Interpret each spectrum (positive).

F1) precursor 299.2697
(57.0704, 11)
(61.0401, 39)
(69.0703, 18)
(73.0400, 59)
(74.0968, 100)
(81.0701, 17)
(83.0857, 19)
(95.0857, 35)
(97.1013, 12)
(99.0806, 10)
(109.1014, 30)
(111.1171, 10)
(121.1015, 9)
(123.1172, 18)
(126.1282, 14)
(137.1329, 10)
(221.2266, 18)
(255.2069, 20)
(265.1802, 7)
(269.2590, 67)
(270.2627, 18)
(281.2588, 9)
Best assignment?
Ion formula probably C17H35N2O2+. This ion alone may not settle the call. RT 4.2 min.
Fragment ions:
- 57.0704 C4H9+
- 69.0703 C5H9+
- 73.0400 C2H5N2O+
- 74.0968 C4H12N+
- 81.0701 C6H9+
- 83.0857 C6H11+
- 95.0857 C7H11+
- 97.1013 C7H13+
- 99.0806 C6H11O+
- 109.1014 C8H13+
- 111.1171 C8H15+
- 121.1015 C9H13+
- 123.1172 C9H15+
- 126.1282 C8H16N+
- 137.1329 C10H17+
- 221.2266 C16H29+ (loss of CH6N2O2)
- 255.2069 C14H27N2O2+ (loss of C3H8)
- 269.2590 C16H33N2O+ (loss of CH2O)
- 281.2588 C17H33N2O+ (loss of H2O)

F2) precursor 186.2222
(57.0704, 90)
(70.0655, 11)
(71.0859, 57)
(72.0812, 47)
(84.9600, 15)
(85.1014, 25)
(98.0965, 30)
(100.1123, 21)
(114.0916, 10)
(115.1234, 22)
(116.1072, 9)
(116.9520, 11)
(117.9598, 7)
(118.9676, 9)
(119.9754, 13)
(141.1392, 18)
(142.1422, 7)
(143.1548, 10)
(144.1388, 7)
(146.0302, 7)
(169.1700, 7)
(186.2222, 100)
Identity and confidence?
The ion is C12H28N+. Class: Organonitrogen compounds. RT 4.3 min.
Fragment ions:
- 57.0704 C4H9+
- 71.0859 C5H11+
- 72.0812 C4H10N+
- 85.1014 C6H13+
- 100.1123 C6H14N+ (loss of C6H14)
- 186.2222 C12H28N+ (precursor)

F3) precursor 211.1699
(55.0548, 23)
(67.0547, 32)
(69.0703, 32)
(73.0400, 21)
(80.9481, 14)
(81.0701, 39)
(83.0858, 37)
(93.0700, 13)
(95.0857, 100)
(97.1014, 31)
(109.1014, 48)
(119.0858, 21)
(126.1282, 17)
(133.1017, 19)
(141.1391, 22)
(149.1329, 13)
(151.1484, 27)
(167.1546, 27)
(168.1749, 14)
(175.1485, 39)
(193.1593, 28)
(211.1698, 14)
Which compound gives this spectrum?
The ion is C13H23O2+. RT 4.1 min.
Fragment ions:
- 55.0548 C4H7+
- 67.0547 C5H7+
- 69.0703 C5H9+
- 81.0701 C6H9+
- 83.0858 C6H11+
- 93.0700 C7H9+
- 95.0857 C7H11+
- 97.1014 C7H13+
- 109.1014 C8H13+
- 133.1017 C10H13+ (loss of C3H10O2)
- 149.1329 C11H17+ (loss of C2H6O2)
- 151.1484 C11H19+ (loss of C2H4O2)
- 175.1485 C13H19+ (loss of 2 H2O)
- 193.1593 C13H21O+ (loss of H2O)
- 211.1698 C13H23O2+ (precursor)

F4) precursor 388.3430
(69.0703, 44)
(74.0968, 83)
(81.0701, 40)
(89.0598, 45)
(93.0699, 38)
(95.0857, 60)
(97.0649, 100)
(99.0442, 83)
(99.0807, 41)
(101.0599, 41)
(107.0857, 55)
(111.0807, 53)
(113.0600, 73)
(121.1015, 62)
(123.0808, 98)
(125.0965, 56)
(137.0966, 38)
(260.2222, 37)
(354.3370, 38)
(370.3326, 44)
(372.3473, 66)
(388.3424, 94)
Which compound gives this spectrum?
The ion is C22H46NO4+. RT 4.1 min.
Fragment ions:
- 69.0703 C5H9+
- 74.0968 C4H12N+
- 81.0701 C6H9+
- 93.0699 C7H9+
- 95.0857 C7H11+
- 97.0649 C6H9O+
- 99.0442 C5H7O2+
- 99.0807 C6H11O+
- 101.0599 C5H9O2+
- 107.0857 C8H11+
- 111.0807 C7H11O+
- 113.0600 C6H9O2+
- 121.1015 C9H13+
- 123.0808 C8H11O+
- 125.0965 C8H13O+
- 137.0966 C9H13O+
- 260.2222 C14H30NO3+
- 370.3326 C22H44NO3+ (loss of H2O)
- 388.3424 C22H46NO4+ (precursor)

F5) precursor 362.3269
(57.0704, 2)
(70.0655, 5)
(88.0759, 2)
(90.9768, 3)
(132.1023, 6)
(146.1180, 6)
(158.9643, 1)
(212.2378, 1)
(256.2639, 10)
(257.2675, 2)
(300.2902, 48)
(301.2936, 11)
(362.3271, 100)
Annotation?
The ion is C20H44NO4+. Class: Organonitrogen compounds. RT 4.3 min.
Fragment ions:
- 70.0655 C4H8N+
- 88.0759 C4H10NO+
- 132.1023 C6H14NO2+
- 146.1180 C7H16NO2+
- 256.2639 C16H34NO+
- 300.2902 C18H38NO2+ (loss of C2H6O2)
- 362.3271 C20H44NO4+ (precursor)

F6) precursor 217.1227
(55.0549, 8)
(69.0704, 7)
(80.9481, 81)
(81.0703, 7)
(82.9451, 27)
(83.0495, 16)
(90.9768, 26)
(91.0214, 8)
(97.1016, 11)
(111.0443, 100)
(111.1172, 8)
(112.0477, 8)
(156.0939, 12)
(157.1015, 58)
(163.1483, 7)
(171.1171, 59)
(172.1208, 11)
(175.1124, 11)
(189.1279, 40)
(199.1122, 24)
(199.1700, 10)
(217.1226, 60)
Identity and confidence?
The ion is C14H17O2+. RT 4.3 min.
Fragment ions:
- 55.0549 C4H7+
- 69.0704 C5H9+
- 81.0703 C6H9+
- 83.0495 C5H7O+
- 97.1016 C7H13+
- 111.0443 C6H7O2+
- 156.0939 C12H12+•
- 157.1015 C12H13+ (loss of C2H4O2)
- 171.1171 C13H15+ (loss of CH2O2)
- 175.1124 C12H15O+ (loss of C2H2O)
- 189.1279 C13H17O+ (loss of CO)
- 199.1122 C14H15O+ (loss of H2O)
- 217.1226 C14H17O2+ (precursor)

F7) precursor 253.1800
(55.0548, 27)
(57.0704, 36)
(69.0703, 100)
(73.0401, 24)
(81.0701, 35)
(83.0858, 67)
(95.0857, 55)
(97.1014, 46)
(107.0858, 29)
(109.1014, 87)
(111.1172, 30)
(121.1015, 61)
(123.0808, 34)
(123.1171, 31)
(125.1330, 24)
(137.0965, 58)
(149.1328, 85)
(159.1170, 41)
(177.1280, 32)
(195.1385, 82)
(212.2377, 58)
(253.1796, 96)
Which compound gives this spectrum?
The ion is C15H25O3+. RT 4.2 min.
Fragment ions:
- 55.0548 C4H7+
- 57.0704 C4H9+
- 69.0703 C5H9+
- 81.0701 C6H9+
- 83.0858 C6H11+
- 95.0857 C7H11+
- 97.1014 C7H13+
- 107.0858 C8H11+
- 109.1014 C8H13+
- 111.1172 C8H15+
- 121.1015 C9H13+
- 123.0808 C8H11O+
- 123.1171 C9H15+
- 125.1330 C9H17+
- 137.0965 C9H13O+
- 149.1328 C11H17+
- 159.1170 C12H15+ (loss of C3H10O3)
- 177.1280 C12H17O+ (loss of C3H8O2)
- 195.1385 C12H19O2+ (loss of C3H6O)
- 253.1796 C15H25O3+ (precursor)

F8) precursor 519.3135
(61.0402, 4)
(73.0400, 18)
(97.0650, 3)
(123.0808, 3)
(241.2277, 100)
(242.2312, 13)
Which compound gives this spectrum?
Unassigned. RT 4.2 min.

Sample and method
Mass spectrometer: Q Exactive
Run type: blank
Dataset: U19 T1000 Serum Untargeted Metabolomics
